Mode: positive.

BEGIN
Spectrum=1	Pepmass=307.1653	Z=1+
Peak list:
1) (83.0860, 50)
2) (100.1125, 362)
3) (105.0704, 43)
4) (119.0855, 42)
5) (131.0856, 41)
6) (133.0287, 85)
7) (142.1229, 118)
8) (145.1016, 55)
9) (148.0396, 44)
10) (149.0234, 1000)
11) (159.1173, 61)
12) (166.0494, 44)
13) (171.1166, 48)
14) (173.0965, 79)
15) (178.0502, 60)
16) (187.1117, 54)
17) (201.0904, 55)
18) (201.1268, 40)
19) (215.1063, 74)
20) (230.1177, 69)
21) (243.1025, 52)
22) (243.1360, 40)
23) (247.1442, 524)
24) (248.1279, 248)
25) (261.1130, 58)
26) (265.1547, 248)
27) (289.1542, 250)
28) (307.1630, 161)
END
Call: C16H23N2O4+; most likely C16H22N2O4 as [M+H]+. No structure assigned. Class: Benzene and substituted derivatives. Eluted at 4.4 min.
Assigned peaks: 83.0860 C6H11+; 100.1125 C6H14N+; 105.0704 C8H9+; 119.0855 C9H11+; 131.0856 C10H11+; 133.0287 C8H5O2+; 142.1229 C8H16NO+; 145.1016 C11H13+; 148.0396 C8H6NO2+; 149.0234 C8H5O3+; 159.1173 C12H15+; 166.0494 C8H8NO3+; 171.1166 C13H15+; 173.0965 C12H13O+; 178.0502 C9H8NO3+; 187.1117 C13H15O+; 230.1177 C14H16NO2+ loss of C2H7NO2; 243.1025 C15H15O3+ loss of CH8N2O; 247.1442 C14H19N2O2+ loss of C2H4O2; 261.1130 C15H17O4+ loss of CH6N2; 265.1547 C14H21N2O3+ loss of C2H2O; 307.1630 C16H23N2O4+ precursor

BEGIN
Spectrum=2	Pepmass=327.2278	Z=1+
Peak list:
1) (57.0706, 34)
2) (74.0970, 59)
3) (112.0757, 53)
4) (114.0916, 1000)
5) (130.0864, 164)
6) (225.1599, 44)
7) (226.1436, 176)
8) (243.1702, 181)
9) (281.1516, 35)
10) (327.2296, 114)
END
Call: The ion is C17H31N2O4+. Eluted at 4.5 min.
Assigned peaks: 74.0970 C4H12N+; 112.0757 C6H10NO+; 114.0916 C6H12NO+; 130.0864 C6H12NO2+; 225.1599 C12H21N2O2+; 226.1436 C12H20NO3+; 243.1702 C12H23N2O3+ loss of C5H8O; 327.2296 C17H31N2O4+ precursor

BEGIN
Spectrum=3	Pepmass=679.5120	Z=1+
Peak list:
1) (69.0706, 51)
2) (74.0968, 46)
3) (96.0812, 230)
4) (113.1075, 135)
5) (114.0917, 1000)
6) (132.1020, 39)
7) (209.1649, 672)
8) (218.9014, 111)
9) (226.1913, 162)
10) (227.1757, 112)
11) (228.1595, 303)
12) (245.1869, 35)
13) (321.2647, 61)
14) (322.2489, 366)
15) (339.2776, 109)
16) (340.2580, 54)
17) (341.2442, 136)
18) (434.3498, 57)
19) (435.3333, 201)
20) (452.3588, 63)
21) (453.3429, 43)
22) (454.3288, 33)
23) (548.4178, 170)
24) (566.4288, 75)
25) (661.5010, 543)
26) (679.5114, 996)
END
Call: The ion is C36H67N6O6+. Class: Lactams. Eluted at 4.7 min.
Assigned peaks: 69.0706 C5H9+; 74.0968 C4H12N+; 96.0812 C6H10N+; 113.1075 C6H13N2+; 114.0917 C6H12NO+; 209.1649 C12H21N2O+; 226.1913 C12H24N3O+; 227.1757 C12H23N2O2+; 228.1595 C12H22NO3+; 321.2647 C17H37O5+; 322.2489 C16H30N6O+•; 341.2442 C18H33N2O4+; 435.3333 C24H43N4O3+; 548.4178 C30H54N5O4+; 566.4288 C30H56N5O5+; 679.5114 C36H67N6O6+ precursor

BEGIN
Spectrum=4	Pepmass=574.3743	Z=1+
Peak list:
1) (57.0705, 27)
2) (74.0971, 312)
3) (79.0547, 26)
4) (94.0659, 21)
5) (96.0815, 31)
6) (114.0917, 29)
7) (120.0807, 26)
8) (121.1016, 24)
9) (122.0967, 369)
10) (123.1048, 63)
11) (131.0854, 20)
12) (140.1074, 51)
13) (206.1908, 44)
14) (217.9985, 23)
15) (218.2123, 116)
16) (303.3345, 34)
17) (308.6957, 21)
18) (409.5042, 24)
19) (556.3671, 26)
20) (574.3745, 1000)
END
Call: Best ion formula, uncertain: C33H52NO7+. This ion alone may not settle the call. Eluted at 5.1 min.
Assigned peaks: 57.0705 C4H9+; 74.0971 C4H12N+; 79.0547 C6H7+; 94.0659 C6H8N+; 96.0815 C6H10N+; 114.0917 C6H12NO+; 120.0807 C8H10N+; 121.1016 C9H13+; 122.0967 C8H12N+; 131.0854 C10H11+; 140.1074 C8H14NO+; 206.1908 C14H24N+; 218.2123 C12H28NO2+; 574.3745 C33H52NO7+ precursor

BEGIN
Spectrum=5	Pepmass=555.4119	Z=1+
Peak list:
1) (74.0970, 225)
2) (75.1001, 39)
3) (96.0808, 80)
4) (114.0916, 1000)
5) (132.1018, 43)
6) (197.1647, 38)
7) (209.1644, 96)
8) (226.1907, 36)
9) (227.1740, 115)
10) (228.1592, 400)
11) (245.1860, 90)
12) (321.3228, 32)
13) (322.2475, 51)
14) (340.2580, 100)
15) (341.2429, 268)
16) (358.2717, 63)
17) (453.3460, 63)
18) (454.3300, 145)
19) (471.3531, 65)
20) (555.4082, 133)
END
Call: C29H55N4O6+; most likely C29H54N4O6 as [M+H]+. No structure assigned. Eluted at 5.6 min.
Possible structures for C29H54N4O6 [M+H]+ (probability): CCCCC(=O)NCCCCCC(=O)NCCCCCC(=O)NCCCCCC(=O)NCCCCCC(=O)O (in silico), p=0.16; none of these, p=0.84
Assigned peaks: 74.0970 C4H12N+; 96.0808 C6H10N+; 114.0916 C6H12NO+; 132.1018 C6H14NO2+; 245.1860 C12H25N2O3+; 358.2717 C18H36N3O4+; 453.3460 C24H45N4O4+; 454.3300 C24H44N3O5+; 555.4082 C29H55N4O6+ precursor

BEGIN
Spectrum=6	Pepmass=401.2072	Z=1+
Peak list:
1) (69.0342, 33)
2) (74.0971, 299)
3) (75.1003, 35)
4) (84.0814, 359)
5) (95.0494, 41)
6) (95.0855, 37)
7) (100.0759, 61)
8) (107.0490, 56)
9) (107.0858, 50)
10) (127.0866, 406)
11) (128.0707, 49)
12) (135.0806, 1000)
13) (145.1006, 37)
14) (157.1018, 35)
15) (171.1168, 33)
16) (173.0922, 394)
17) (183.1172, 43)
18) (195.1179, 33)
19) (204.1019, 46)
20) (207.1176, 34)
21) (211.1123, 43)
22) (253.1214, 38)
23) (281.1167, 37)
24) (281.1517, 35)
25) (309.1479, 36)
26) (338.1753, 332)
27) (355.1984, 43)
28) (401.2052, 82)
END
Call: C22H29N2O5+; most likely C22H28N2O5 as [M+H]+. No structure assigned. Eluted at 5.6 min.
Possible structures for C22H28N2O5 [M+H]+ (probability): CC(C)(c1ccc(O)cc1)c1ccc(OC(=O)NCCCCC(N)C(=O)O)cc1 (in silico), p=0.21; none of these, p=0.79
Assigned peaks: 74.0971 C4H12N+; 84.0814 C5H10N+; 95.0494 C6H7O+; 100.0759 C5H10NO+; 107.0490 C7H7O+; 107.0858 C8H11+; 127.0866 C6H11N2O+; 128.0707 C6H10NO2+; 135.0806 C9H11O+; 173.0922 C7H13N2O3+; 183.1172 C14H15+; 204.1019 C12H14NO2+; 211.1123 C15H15O+; 338.1753 C21H24NO3+ loss of CH5NO2; 401.2052 C22H29N2O5+ precursor

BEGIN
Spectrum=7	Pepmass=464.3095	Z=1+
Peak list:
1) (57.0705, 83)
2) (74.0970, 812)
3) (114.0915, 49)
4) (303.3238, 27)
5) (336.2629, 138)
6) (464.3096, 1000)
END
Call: C23H43N3NaO5+; most likely C23H43N3O5 as [M+Na]+. No structure assigned. This ion alone may not settle the call. Eluted at 5.8 min.
Assigned peaks: 57.0705 C4H9+; 74.0970 C4H12N+; 114.0915 C6H12NO+; 336.2629 C17H35N3NaO2+; 464.3096 C23H43N3NaO5+ precursor

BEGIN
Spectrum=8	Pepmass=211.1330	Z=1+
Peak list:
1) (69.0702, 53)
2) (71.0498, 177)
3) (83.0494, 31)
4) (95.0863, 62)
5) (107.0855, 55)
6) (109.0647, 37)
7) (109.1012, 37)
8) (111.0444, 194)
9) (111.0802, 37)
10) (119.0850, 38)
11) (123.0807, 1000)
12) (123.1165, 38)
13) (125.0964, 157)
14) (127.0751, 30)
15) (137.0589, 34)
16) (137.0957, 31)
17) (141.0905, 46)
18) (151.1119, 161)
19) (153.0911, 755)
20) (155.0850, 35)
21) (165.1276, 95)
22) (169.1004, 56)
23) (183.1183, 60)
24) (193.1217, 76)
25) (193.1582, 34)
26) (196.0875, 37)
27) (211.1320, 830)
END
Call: Unassigned. Eluted at 6.1 min.

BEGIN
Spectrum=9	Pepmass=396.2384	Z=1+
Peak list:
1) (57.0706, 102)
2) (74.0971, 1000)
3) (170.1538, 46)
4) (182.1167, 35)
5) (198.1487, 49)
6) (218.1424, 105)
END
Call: The ion is C21H34NO6+. This ion alone may not settle the call. Eluted at 6.2 min.
Assigned peaks: 57.0706 C4H9+; 74.0971 C4H12N+; 170.1538 C10H20NO+; 198.1487 C11H20NO2+

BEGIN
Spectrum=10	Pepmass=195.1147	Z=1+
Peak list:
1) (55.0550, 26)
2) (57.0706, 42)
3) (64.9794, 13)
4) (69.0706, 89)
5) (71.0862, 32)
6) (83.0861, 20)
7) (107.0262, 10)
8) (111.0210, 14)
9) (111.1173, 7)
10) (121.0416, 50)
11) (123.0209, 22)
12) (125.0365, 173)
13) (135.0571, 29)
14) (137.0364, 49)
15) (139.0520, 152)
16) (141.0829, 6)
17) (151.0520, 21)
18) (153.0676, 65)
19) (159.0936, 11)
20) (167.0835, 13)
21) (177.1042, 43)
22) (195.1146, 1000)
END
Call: C8H20O3P+; most likely C8H19O3P as [M+H]+. No structure assigned. Class: Organic phosphonic acids and derivatives. Eluted at 6.3 min.
Possible structures for C8H19O3P [M+H]+ (probability): Octylphosphonic acid, CCCCCCCCP(=O)(O)O, p=0.27; none of these, p=0.73
Assigned peaks: 55.0550 C4H7+; 57.0706 C4H9+; 69.0706 C5H9+; 71.0862 C5H11+; 83.0861 C6H11+; 111.0210 C2H8O3P+ loss of C6H12; 111.1173 C8H15+ loss of H5O3P; 123.0209 C3H8O3P+ loss of C5H12; 125.0365 C3H10O3P+ loss of C5H10; 137.0364 C4H10O3P+ loss of C4H10; 139.0520 C4H12O3P+ loss of C4H8; 151.0520 C5H12O3P+ loss of C3H8; 153.0676 C5H14O3P+ loss of C3H6; 167.0835 C6H16O3P+ loss of C2H4; 195.1146 C8H20O3P+ precursor

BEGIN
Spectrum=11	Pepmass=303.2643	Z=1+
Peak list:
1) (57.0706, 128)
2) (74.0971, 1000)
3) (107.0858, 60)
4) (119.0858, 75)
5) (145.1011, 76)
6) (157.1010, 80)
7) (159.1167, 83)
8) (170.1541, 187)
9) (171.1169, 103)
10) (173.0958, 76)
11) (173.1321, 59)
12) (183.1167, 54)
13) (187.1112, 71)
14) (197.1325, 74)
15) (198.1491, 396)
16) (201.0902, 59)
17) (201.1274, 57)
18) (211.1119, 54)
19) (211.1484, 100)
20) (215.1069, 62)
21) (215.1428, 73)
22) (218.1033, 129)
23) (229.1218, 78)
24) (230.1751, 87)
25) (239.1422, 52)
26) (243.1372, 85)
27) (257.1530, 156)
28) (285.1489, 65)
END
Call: The ion is C16H35N2O3+. This ion alone may not settle the call. Eluted at 6.4 min.
Assigned peaks: 57.0706 C4H9+; 74.0971 C4H12N+; 107.0858 C8H11+; 119.0858 C9H11+; 145.1011 C11H13+; 157.1010 C12H13+; 159.1167 C12H15+; 170.1541 C10H20NO+; 230.1751 C12H24NO3+ loss of C4H11N

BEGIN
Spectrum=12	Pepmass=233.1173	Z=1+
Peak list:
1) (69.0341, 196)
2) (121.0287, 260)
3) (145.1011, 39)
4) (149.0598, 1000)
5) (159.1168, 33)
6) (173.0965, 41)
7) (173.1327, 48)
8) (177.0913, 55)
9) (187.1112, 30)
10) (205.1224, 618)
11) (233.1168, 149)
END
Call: The ion is C14H17O3+. Class: Organooxygen compounds. Eluted at 7.3 min.
Assigned peaks: 69.0341 C4H5O+; 121.0287 C7H5O2+; 149.0598 C9H9O2+ loss of C5H8O; 173.0965 C12H13O+ loss of C2H4O2; 177.0913 C11H13O2+ loss of C3H4O; 205.1224 C13H17O2+ loss of CO; 233.1168 C14H17O3+ precursor

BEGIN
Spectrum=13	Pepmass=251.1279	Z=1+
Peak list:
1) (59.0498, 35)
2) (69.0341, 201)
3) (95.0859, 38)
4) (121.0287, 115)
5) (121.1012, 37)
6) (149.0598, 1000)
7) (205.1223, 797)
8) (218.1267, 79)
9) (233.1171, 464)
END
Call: C14H19O4+; most likely C14H18O4 as [M+H]+. No structure assigned. Class: Organooxygen compounds. Eluted at 7.3 min.
Possible structures for C14H18O4 [M+H]+ (probability): 5-(4-ethoxyphenyl)-3-methyl-5-oxopentanoic acid, CCOc1ccc(C(=O)CC(C)CC(=O)O)cc1, p=0.22; 6-(4-ethoxyphenyl)-6-oxohexanoic acid, CCOc1ccc(C(=O)CCCCC(=O)O)cc1, p=0.17; none of these, p=0.61
Assigned peaks: 69.0341 C4H5O+; 121.0287 C7H5O2+; 149.0598 C9H9O2+; 205.1223 C13H17O2+ loss of CH2O2; 233.1171 C14H17O3+ loss of H2O

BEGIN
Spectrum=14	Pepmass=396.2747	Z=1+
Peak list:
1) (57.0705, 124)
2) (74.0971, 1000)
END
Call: The ion is C22H38NO5+. Eluted at 7.4 min.
Assigned peaks: 57.0705 C4H9+; 74.0971 C4H12N+

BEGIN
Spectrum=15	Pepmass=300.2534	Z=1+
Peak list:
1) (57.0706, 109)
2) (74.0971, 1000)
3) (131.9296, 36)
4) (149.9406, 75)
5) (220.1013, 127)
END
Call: The ion is C17H34NO3+. Eluted at 7.5 min.
Assigned peaks: 57.0706 C4H9+; 74.0971 C4H12N+

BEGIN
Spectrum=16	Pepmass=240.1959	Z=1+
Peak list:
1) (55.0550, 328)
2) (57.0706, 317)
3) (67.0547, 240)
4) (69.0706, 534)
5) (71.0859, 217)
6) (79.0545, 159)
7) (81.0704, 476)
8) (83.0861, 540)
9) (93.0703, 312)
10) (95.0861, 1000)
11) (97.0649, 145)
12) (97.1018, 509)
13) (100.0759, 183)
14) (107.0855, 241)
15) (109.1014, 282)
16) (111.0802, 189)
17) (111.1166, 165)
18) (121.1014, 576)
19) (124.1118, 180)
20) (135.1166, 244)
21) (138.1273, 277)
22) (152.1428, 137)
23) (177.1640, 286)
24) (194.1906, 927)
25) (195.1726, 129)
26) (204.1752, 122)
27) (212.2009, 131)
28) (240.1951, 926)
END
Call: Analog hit: Azacyclotridecan-2-one | O=C1CCCCCCCCCCCN1 | [M+H]+ | delta +42.0106 | +C2H2O. Ion C14H26NO2+, neutral C14H25NO2. The formula is firmer than the structure. Eluted at 7.5 min.
Assigned peaks: 55.0550 C4H7+; 57.0706 C4H9+; 67.0547 C5H7+; 69.0706 C5H9+; 71.0859 C5H11+; 79.0545 C6H7+; 81.0704 C6H9+; 83.0861 C6H11+; 93.0703 C7H9+; 95.0861 C7H11+; 97.0649 C6H9O+; 97.1018 C7H13+; 100.0759 C5H10NO+; 107.0855 C8H11+; 109.1014 C8H13+; 111.0802 C7H11O+; 111.1166 C8H15+; 121.1014 C9H13+; 124.1118 C8H14N+; 138.1273 C9H16N+; 240.1951 C14H26NO2+ precursor

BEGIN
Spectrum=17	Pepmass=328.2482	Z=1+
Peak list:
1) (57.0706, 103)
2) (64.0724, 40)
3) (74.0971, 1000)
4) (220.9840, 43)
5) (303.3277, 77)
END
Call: The ion is C18H34NO4+. Eluted at 7.8 min.
Assigned peaks: 57.0706 C4H9+; 74.0971 C4H12N+

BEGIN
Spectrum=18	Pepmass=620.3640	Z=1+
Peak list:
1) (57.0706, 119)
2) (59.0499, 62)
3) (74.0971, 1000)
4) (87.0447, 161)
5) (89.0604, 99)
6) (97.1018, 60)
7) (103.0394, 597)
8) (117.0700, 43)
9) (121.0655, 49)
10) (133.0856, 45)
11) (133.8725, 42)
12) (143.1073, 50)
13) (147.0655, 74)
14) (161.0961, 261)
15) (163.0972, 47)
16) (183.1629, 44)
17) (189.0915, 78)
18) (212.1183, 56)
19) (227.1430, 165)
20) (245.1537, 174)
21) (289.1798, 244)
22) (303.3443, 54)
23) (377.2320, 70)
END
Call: The ion is C30H54NO12+. Class: Benzene and substituted derivatives. Eluted at 7.9 min.
Assigned peaks: 57.0706 C4H9+; 59.0499 C3H7O+; 87.0447 C4H7O2+; 89.0604 C4H9O2+; 97.1018 C7H13+; 103.0394 C4H7O3+; 117.0700 C9H9+; 121.0655 C8H9O+; 133.0856 C6H13O3+; 143.1073 C8H15O2+; 147.0655 C6H11O4+; 161.0961 C11H13O+; 163.0972 C7H15O4+; 189.0915 C12H13O2+; 227.1430 C16H19O+; 245.1537 C16H21O2+; 289.1798 C18H25O3+

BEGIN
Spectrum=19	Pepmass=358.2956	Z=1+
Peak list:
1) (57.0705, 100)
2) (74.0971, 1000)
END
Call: The ion is C20H40NO4+. Eluted at 8.1 min.
Assigned peaks: 57.0705 C4H9+; 74.0971 C4H12N+

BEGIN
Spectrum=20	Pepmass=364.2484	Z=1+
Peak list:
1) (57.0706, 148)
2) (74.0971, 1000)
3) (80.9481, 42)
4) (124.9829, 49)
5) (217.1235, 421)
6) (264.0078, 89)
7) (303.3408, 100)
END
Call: The ion is C21H34NO4+. Eluted at 8.2 min.
Assigned peaks: 57.0706 C4H9+; 74.0971 C4H12N+; 217.1235 C14H17O2+

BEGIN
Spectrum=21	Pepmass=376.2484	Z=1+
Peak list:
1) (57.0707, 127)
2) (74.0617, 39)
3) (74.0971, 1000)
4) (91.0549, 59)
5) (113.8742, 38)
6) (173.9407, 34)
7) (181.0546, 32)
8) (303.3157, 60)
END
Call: The ion is C22H34NO4+. Eluted at 8.2 min.
Assigned peaks: 57.0707 C4H9+; 74.0971 C4H12N+; 91.0549 C7H7+

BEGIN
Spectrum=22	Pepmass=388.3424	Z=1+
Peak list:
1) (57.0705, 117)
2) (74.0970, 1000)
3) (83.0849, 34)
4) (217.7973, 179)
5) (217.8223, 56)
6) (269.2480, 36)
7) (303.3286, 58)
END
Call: The ion is C22H46NO4+. Eluted at 9.1 min.
Assigned peaks: 57.0705 C4H9+

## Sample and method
Source given for the study: environmental samples
MS platform: Q Exactive
Study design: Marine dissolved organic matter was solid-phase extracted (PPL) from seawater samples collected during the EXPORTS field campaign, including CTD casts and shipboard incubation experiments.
Setting: shipboard incubation experiment
Material: seawater dissolved organic matter (PPL extract)
Method: LC-MS/MS positive mode, Q Exactive
Dataset: LC-MS/MS based (pos mode) non-targeted Metabolomics from PPL solid-extracted DOM from EXPORTS ReRun
Repository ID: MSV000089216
